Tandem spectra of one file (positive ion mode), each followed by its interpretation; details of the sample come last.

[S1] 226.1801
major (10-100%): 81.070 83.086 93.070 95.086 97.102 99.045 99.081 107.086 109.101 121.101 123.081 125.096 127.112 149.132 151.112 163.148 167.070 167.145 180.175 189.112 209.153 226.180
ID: The ion is C13H24NO2+. Retention 3.8 min.
Fragment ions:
  81.070 = C6H9+
  83.086 = C6H11+
  93.070 = C7H9+
  95.086 = C7H11+
  97.102 = C7H13+
  99.045 = C5H7O2+
  99.081 = C6H11O+
  107.086 = C8H11+
  109.101 = C8H13+
  127.112 = C8H15O+ loss of C5H9NO
  149.132 = C11H17+ loss of C2H7NO2
  151.112 = C10H15O+ loss of C3H9NO
  163.148 = C12H19+ loss of CH5NO2
  180.175 = C12H22N+ loss of CH2O2
  209.153 = C13H21O2+ loss of NH3
  226.180 = C13H24NO2+ precursor

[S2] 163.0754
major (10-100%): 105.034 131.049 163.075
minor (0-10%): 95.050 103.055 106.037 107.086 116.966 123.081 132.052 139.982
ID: The ion is C10H11O2+. Retention 3.9 min.
Fragment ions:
  95.050 = C6H7O+ loss of C4H4O
  103.055 = C8H7+ loss of C2H4O2
  105.034 = C7H5O+ loss of C3H6O
  131.049 = C9H7O+ loss of CH4O
  163.075 = C10H11O2+ precursor

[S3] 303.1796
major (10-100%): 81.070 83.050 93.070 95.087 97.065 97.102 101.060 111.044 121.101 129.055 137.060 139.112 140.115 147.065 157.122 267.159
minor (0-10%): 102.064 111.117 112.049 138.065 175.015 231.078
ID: The ion is C15H27O6+. Retention 4.0 min.
Fragment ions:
  81.070 = C6H9+
  83.050 = C5H7O+
  93.070 = C7H9+
  97.065 = C6H9O+
  97.102 = C7H13+
  101.060 = C5H9O2+
  111.044 = C6H7O2+
  111.117 = C8H15+
  129.055 = C6H9O3+
  137.060 = C8H9O2+
  139.112 = C9H15O+
  147.065 = C6H11O4+
  157.122 = C9H17O2+
  267.159 = C15H23O4+ loss of 2 H2O

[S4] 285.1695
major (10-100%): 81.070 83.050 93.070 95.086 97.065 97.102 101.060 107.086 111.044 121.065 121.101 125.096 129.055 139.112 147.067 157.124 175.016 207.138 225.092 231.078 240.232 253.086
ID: The ion is C15H25O5+. Retention 4.0 min.
Fragment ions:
  81.070 = C6H9+
  83.050 = C5H7O+
  93.070 = C7H9+
  95.086 = C7H11+
  97.065 = C6H9O+
  97.102 = C7H13+
  101.060 = C5H9O2+
  107.086 = C8H11+
  111.044 = C6H7O2+
  121.065 = C8H9O+
  129.055 = C6H9O3+
  139.112 = C9H15O+
  207.138 = C13H19O2+ loss of C2H6O3

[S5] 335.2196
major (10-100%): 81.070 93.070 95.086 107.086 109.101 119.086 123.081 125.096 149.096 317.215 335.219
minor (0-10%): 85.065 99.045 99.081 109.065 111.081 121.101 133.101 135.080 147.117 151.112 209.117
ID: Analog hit: FA 18:3;O2 | [M+H-H2O]+ | delta +42.0106 | +C2H2O. That gives C20H31O4+. The link is tentative. Retention 4.6 min.
Fragment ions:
  81.070 = C6H9+
  85.065 = C5H9O+
  93.070 = C7H9+
  95.086 = C7H11+
  99.045 = C5H7O2+
  107.086 = C8H11+
  109.065 = C7H9O+
  109.101 = C8H13+
  111.081 = C7H11O+
  119.086 = C9H11+
  133.101 = C10H13+
  147.117 = C11H15+
  149.096 = C10H13O+
  151.112 = C10H15O+
  335.219 = C20H31O4+ precursor

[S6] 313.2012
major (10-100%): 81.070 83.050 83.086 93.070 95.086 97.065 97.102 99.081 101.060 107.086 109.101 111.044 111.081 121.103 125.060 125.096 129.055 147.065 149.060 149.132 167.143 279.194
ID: The ion is C17H29O5+. Retention 4.6 min.
Fragment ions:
  81.070 = C6H9+
  83.050 = C5H7O+
  83.086 = C6H11+
  93.070 = C7H9+
  95.086 = C7H11+
  97.065 = C6H9O+
  97.102 = C7H13+
  99.081 = C6H11O+
  101.060 = C5H9O2+
  107.086 = C8H11+
  109.101 = C8H13+
  111.044 = C6H7O2+
  111.081 = C7H11O+
  125.060 = C7H9O2+
  129.055 = C6H9O3+
  147.065 = C6H11O4+
  149.060 = C9H9O2+
  149.132 = C11H17+
  167.143 = C11H19O+

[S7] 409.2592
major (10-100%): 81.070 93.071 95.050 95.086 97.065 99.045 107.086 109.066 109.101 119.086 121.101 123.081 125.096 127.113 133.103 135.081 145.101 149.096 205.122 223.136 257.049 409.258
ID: Formula C23H36O6 ([M+H]+), rings plus double bonds: 6. No structure assigned. Retention 4.6 min.
Fragment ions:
  81.070 = C6H9+
  95.050 = C6H7O+
  95.086 = C7H11+
  97.065 = C6H9O+
  99.045 = C5H7O2+
  107.086 = C8H11+
  109.101 = C8H13+
  119.086 = C9H11+
  145.101 = C11H13+
  149.096 = C10H13O+
  205.122 = C13H17O2+
  409.258 = C23H37O6+ precursor

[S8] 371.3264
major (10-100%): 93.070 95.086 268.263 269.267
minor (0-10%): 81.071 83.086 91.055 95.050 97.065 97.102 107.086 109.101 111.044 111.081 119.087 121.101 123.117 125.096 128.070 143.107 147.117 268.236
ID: The ion is C21H43N2O3+. Retention 4.9 min.
Fragment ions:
  81.071 = C6H9+
  83.086 = C6H11+
  91.055 = C7H7+
  93.070 = C7H9+
  95.086 = C7H11+
  97.102 = C7H13+
  107.086 = C8H11+
  109.101 = C8H13+
  111.081 = C7H11O+
  128.070 = C6H10NO2+
  268.263 = C17H34NO+

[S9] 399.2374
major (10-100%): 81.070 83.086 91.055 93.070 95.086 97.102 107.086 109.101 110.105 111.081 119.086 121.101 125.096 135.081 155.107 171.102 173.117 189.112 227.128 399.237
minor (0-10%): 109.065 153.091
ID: The ion is C21H35O7+. May be an in-source fragment. Retention 5.1 min.
Fragment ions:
  81.070 = C6H9+
  83.086 = C6H11+
  91.055 = C7H7+
  93.070 = C7H9+
  95.086 = C7H11+
  97.102 = C7H13+
  107.086 = C8H11+
  109.065 = C7H9O+
  109.101 = C8H13+
  111.081 = C7H11O+
  119.086 = C9H11+
  153.091 = C9H13O2+
  155.107 = C9H15O2+
  171.102 = C9H15O3+
  173.117 = C9H17O3+
  189.112 = C9H17O4+
  227.128 = C12H19O4+
  399.237 = C21H35O7+ precursor

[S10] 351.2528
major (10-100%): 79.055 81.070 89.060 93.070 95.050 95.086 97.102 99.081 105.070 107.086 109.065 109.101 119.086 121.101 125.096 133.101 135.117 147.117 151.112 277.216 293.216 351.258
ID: Level 3: related to FA 18:3;O, with +C3H4O (+56.0262 Da). Formula C21H34O4, [M+H]+. The formula is firmer than the structure. Retention 5.2 min.
Fragment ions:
  79.055 = C6H7+
  81.070 = C6H9+
  93.070 = C7H9+
  95.050 = C6H7O+
  95.086 = C7H11+
  97.102 = C7H13+
  99.081 = C6H11O+
  105.070 = C8H9+
  107.086 = C8H11+
  109.065 = C7H9O+
  109.101 = C8H13+
  119.086 = C9H11+
  133.101 = C10H13+
  135.117 = C10H15+
  147.117 = C11H15+
  151.112 = C10H15O+
  277.216 = C18H29O2+ loss of C3H6O2
  351.258 = C21H35O4+ precursor

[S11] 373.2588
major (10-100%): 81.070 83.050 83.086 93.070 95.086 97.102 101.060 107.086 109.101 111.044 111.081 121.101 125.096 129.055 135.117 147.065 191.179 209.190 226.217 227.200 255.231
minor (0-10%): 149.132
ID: Ion C20H37O6+, likely [M+H]+ of C20H36O6; structure open. Retention 5.2 min.
Fragment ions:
  81.070 = C6H9+
  83.050 = C5H7O+
  83.086 = C6H11+
  93.070 = C7H9+
  95.086 = C7H11+
  97.102 = C7H13+
  101.060 = C5H9O2+
  107.086 = C8H11+
  109.101 = C8H13+
  111.044 = C6H7O2+
  111.081 = C7H11O+
  129.055 = C6H9O3+
  135.117 = C10H15+
  147.065 = C6H11O4+
  149.132 = C11H17+
  191.179 = C14H23+
  209.190 = C14H25O+
  227.200 = C14H27O2+
  255.231 = C16H31O2+

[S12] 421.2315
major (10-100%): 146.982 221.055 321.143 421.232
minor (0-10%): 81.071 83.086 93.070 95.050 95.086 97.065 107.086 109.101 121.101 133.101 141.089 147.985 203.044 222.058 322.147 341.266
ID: The ion is C18H39NaO7P+. Class: Organic phosphoric acids and derivatives. Retention 5.3 min.
Fragment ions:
  81.071 = C6H9+
  93.070 = C7H9+
  95.086 = C7H11+
  141.089 = C6H14NaO2+
  146.982 = C2H5NaO4P+
  203.044 = C6H13NaO4P+
  221.055 = C6H15NaO5P+
  321.143 = C12H27NaO6P+
  421.232 = C18H39NaO7P+ precursor

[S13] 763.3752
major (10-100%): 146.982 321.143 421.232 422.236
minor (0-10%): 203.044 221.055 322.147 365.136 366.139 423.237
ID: No confident match or formula. Retention 5.3 min.

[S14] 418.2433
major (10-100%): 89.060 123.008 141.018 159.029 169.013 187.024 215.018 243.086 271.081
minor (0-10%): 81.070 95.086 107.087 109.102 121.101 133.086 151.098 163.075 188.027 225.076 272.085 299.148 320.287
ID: Ion C20H36NO8+, likely [M+NH4]+ of C20H32O8; structure open. Class: Carboxylic acids and derivatives. Retention 5.4 min.
Fragment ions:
  81.070 = C6H9+
  89.060 = C4H9O2+
  95.086 = C7H11+
  109.102 = C8H13+
  133.086 = C6H13O3+
  141.018 = C6H5O4+
  159.029 = C6H7O5+
  163.075 = C10H11O2+
  169.013 = C7H5O5+
  187.024 = C7H7O6+
  215.018 = C8H7O7+
  225.076 = C11H13O5+
  243.086 = C11H15O6+
  299.148 = C15H23O6+

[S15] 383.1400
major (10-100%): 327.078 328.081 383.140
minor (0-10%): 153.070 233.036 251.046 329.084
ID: Ion C22H24O4P+, likely [M+H]+ of C22H23O4P; structure open. Class: Organic phosphoric acids and derivatives. Retention 5.6 min.
Possible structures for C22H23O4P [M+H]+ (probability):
  (2-tert-butylphenyl) diphenyl phosphate, CC(C)(C)c1ccccc1OP(=O)(Oc1ccccc1)Oc1ccccc1: 0.33
  (4-tert-butylphenyl) diphenyl phosphate, CC(C)(C)c1ccc(OP(=O)(Oc2ccccc2)Oc2ccccc2)cc1: 0.14
  (4-butan-2-ylphenyl) diphenyl phosphate, CCC(C)c1ccc(OP(=O)(Oc2ccccc2)Oc2ccccc2)cc1: 0.06
  bis(2-ethylphenyl) phenyl phosphate, CCc1ccccc1OP(=O)(Oc1ccccc1)Oc1ccccc1CC: 0.03
  other: 0.44
Fragment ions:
  233.036 = C12H10O3P+
  327.078 = C18H16O4P+ loss of C4H8
  383.140 = C22H24O4P+ precursor

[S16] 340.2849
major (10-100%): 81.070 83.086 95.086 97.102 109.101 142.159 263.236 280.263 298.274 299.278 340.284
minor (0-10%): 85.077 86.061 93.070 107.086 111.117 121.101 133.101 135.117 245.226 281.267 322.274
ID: Ion C20H38NO3+, likely [M+H]+ of C20H37NO3; structure open. Class: Fatty Acyls. Retention 5.6 min.
Fragment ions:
  81.070 = C6H9+
  83.086 = C6H11+
  86.061 = C4H8NO+
  93.070 = C7H9+
  95.086 = C7H11+
  97.102 = C7H13+
  107.086 = C8H11+
  109.101 = C8H13+
  111.117 = C8H15+
  133.101 = C10H13+
  135.117 = C10H15+
  142.159 = C9H20N+
  245.226 = C18H29+ loss of C2H9NO3
  263.236 = C18H31O+ loss of C2H7NO2
  280.263 = C18H34NO+ loss of C2H4O2
  298.274 = C18H36NO2+ loss of C2H2O
  322.274 = C20H36NO2+ loss of H2O
  340.284 = C20H38NO3+ precursor

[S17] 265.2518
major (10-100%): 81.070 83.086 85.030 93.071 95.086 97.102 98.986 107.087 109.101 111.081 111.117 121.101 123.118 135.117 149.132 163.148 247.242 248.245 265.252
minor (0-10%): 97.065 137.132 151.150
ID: The ion is C18H33O+. Class: Fatty Acyls. Retention 5.7 min.
Fragment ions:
  81.070 = C6H9+
  83.086 = C6H11+
  95.086 = C7H11+
  97.065 = C6H9O+
  97.102 = C7H13+
  109.101 = C8H13+
  111.081 = C7H11O+
  111.117 = C8H15+
  135.117 = C10H15+
  137.132 = C10H17+
  149.132 = C11H17+
  163.148 = C12H19+
  247.242 = C18H31+ loss of H2O
  265.252 = C18H33O+ precursor

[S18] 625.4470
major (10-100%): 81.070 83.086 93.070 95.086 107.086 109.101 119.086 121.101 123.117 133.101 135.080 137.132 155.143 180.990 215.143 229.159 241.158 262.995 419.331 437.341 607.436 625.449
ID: C39H61O6+ fits the precursor and fragments; [M+H]+ of C39H60O6. Structure not assigned. Retention 5.7 min.
Fragment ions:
  81.070 = C6H9+
  83.086 = C6H11+
  93.070 = C7H9+
  95.086 = C7H11+
  107.086 = C8H11+
  109.101 = C8H13+
  119.086 = C9H11+
  123.117 = C9H15+
  133.101 = C10H13+
  137.132 = C10H17+
  155.143 = C10H19O+
  215.143 = C15H19O+
  229.159 = C16H21O+
  241.158 = C17H21O+
  419.331 = C30H43O+
  437.341 = C30H45O2+
  607.436 = C39H59O5+ loss of H2O
  625.449 = C39H61O6+ precursor

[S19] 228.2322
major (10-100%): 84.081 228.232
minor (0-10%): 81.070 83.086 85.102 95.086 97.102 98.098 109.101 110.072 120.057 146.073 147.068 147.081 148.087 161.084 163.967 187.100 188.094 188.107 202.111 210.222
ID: Ion C14H30NO+, likely [M+H]+ of C14H29NO; structure open. Retention 5.7 min.
Possible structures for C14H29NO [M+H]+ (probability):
  N-tetradecylidenehydroxylamine, CCCCCCCCCCCCCC=NO: 0.19
  other: 0.81
Fragment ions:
  81.070 = C6H9+
  83.086 = C6H11+
  84.081 = C5H10N+
  95.086 = C7H11+
  97.102 = C7H13+
  109.101 = C8H13+
  210.222 = C14H28N+ loss of H2O
  228.232 = C14H30NO+ precursor

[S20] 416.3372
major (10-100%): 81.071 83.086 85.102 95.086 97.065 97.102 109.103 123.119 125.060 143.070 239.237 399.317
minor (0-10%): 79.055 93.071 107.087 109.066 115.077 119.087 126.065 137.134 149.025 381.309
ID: Ion C23H46NO5+, likely [M+NH4]+ of C23H42O5; structure open. Class: Fatty Acyls. Retention 5.9 min.
Fragment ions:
  81.071 = C6H9+
  83.086 = C6H11+
  85.102 = C6H13+
  95.086 = C7H11+
  97.065 = C6H9O+
  97.102 = C7H13+
  125.060 = C7H9O2+
  143.070 = C7H11O3+
  239.237 = C16H31O+

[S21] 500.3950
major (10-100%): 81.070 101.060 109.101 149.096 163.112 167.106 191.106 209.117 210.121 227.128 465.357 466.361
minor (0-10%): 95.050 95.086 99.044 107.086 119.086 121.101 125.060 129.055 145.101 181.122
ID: Ion C28H54NO6+, likely [M+NH4]+ of C28H50O6; structure open. Retention 5.9 min.
Fragment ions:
  81.070 = C6H9+
  95.050 = C6H7O+
  95.086 = C7H11+
  99.044 = C5H7O2+
  101.060 = C5H9O2+
  107.086 = C8H11+
  109.101 = C8H13+
  119.086 = C9H11+
  125.060 = C7H9O2+
  129.055 = C6H9O3+
  145.101 = C11H13+
  149.096 = C10H13O+
  163.112 = C11H15O+
  167.106 = C10H15O2+
  181.122 = C11H17O2+
  191.106 = C12H15O2+
  209.117 = C12H17O3+
  227.128 = C12H19O4+
  465.357 = C28H49O5+ loss of H2O + NH3

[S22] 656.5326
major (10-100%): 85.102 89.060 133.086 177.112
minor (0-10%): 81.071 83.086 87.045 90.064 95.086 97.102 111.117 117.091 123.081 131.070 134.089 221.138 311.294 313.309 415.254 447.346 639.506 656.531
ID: Level 3: related to the [M+NH4]+ ion of Polidocanol, CCCCCCCCCCCCOCCOCCOCCOCCOCCOCCOCCOCCOCCO, with +C4H8 (+56.0626 Da). Formula C34H70O10, [M+NH4]+. Likely change: C4H8 more (longer chain). The formula is firmer than the structure. Retention 6.0 min.
Fragment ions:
  83.086 = C6H11+
  85.102 = C6H13+
  87.045 = C4H7O2+
  97.102 = C7H13+
  111.117 = C8H15+
  117.091 = C6H13O2+
  131.070 = C6H11O3+
  313.309 = C20H41O2+
  415.254 = C18H39O10+
  639.506 = C34H71O10+ loss of NH3
  656.531 = C34H74NO10+ precursor

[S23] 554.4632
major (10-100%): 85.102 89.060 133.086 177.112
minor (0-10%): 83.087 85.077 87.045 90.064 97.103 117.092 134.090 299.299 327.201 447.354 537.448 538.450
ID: Ion C29H64NO8+, likely [M+NH4]+ of C29H60O8; structure open. Class: Organooxygen compounds. Retention 6.3 min.
Possible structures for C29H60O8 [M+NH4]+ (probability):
  CCCCCCCCCCCCCCCOCCOCCOCCOCCOCCOCCOCCO: 0.48
  other: 0.52
Fragment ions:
  85.102 = C6H13+
  327.201 = C14H31O8+

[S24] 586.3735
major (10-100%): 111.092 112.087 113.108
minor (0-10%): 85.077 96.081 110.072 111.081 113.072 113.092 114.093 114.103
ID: C33H47F3N5O+ fits the precursor and fragments; [M+H]+ of C33H46F3N5O. Structure not assigned. Retention 6.4 min.
Fragment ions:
  111.092 = C6H11N2+
  112.087 = C5H10N3+
  113.108 = C6H13N2+
  114.103 = C5H12N3+

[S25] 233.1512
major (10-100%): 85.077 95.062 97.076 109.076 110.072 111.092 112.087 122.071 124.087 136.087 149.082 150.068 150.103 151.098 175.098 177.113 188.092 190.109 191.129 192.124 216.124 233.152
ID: The ion is C11H17N6+. Another ion of the same compound would help confirm this. Retention 7.0 min.
Fragment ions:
  85.077 = C4H9N2+
  97.076 = C5H9N2+
  109.076 = C6H9N2+
  110.072 = C5H8N3+
  111.092 = C6H11N2+
  112.087 = C5H10N3+
  122.071 = C6H8N3+
  124.087 = C6H10N3+
  136.087 = C7H10N3+ loss of C4H7N3
  149.082 = C7H9N4+ loss of C4H8N2
  150.103 = C8H12N3+ loss of C3H5N3
  151.098 = C7H11N4+ loss of C4H6N2
  175.098 = C9H11N4+ loss of C2H6N2
  190.109 = C9H12N5+ loss of C2H5N
  191.129 = C10H15N4+ loss of CH2N2
  192.124 = C9H14N5+ loss of C2H3N
  216.124 = C11H14N5+ loss of NH3
  233.152 = C11H17N6+ precursor

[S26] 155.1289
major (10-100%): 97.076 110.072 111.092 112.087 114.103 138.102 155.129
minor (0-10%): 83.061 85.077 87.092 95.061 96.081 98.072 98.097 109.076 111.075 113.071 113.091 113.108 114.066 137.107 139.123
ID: Ion C7H15N4+, likely [M+H]+ of C7H14N4; structure open. Retention 7.1 min.
Fragment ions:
  83.061 = C4H7N2+ loss of C3H8N2
  85.077 = C4H9N2+ loss of C3H6N2
  87.092 = C4H11N2+ loss of C3H4N2
  95.061 = C5H7N2+ loss of C2H8N2
  97.076 = C5H9N2+ loss of C2H6N2
  98.097 = C6H12N+ loss of CH3N3
  109.076 = C6H9N2+ loss of CH6N2
  110.072 = C5H8N3+ loss of C2H7N
  111.092 = C6H11N2+ loss of CH4N2
  112.087 = C5H10N3+ loss of C2H5N
  113.108 = C6H13N2+ loss of CH2N2
  114.103 = C5H12N3+ loss of C2H3N
  138.102 = C7H12N3+ loss of NH3
  155.129 = C7H15N4+ precursor

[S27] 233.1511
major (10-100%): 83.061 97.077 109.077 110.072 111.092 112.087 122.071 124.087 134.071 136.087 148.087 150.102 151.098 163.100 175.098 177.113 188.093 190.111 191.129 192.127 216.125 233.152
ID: The ion is C11H17N6+. Another ion of the same compound would help confirm this. Retention 7.4 min.
Fragment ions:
  83.061 = C4H7N2+
  110.072 = C5H8N3+
  111.092 = C6H11N2+
  112.087 = C5H10N3+
  122.071 = C6H8N3+
  124.087 = C6H10N3+
  134.071 = C7H8N3+ loss of C4H9N3
  136.087 = C7H10N3+ loss of C4H7N3
  148.087 = C8H10N3+ loss of C3H7N3
  150.102 = C8H12N3+ loss of C3H5N3
  151.098 = C7H11N4+ loss of C4H6N2
  175.098 = C9H11N4+ loss of C2H6N2
  188.093 = C9H10N5+ loss of C2H7N
  191.129 = C10H15N4+ loss of CH2N2
  216.125 = C11H14N5+ loss of NH3
  233.152 = C11H17N6+ precursor

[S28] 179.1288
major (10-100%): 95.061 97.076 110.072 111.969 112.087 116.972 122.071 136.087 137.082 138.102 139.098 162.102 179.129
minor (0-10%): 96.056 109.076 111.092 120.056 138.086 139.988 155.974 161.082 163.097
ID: The ion is C9H15N4+. Retention 7.7 min.
Fragment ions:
  95.061 = C5H7N2+ loss of C4H8N2
  96.056 = C4H6N3+ loss of C5H9N
  97.076 = C5H9N2+ loss of C4H6N2
  109.076 = C6H9N2+ loss of C3H6N2
  110.072 = C5H8N3+ loss of C4H7N
  111.092 = C6H11N2+ loss of C3H4N2
  112.087 = C5H10N3+ loss of C4H5N
  120.056 = C6H6N3+ loss of C3H9N
  122.071 = C6H8N3+ loss of C3H7N
  136.087 = C7H10N3+ loss of C2H5N
  137.082 = C6H9N4+ loss of C3H6
  138.102 = C7H12N3+ loss of C2H3N
  139.098 = C6H11N4+ loss of C3H4
  162.102 = C9H12N3+ loss of NH3
  179.129 = C9H15N4+ precursor

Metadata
Source given for the study: environmental samples
Instrument: Q-Exactive
Preparation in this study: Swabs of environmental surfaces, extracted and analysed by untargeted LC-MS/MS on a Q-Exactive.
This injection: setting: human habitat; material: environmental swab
Project: MS Human Habitat Group 2
Tags: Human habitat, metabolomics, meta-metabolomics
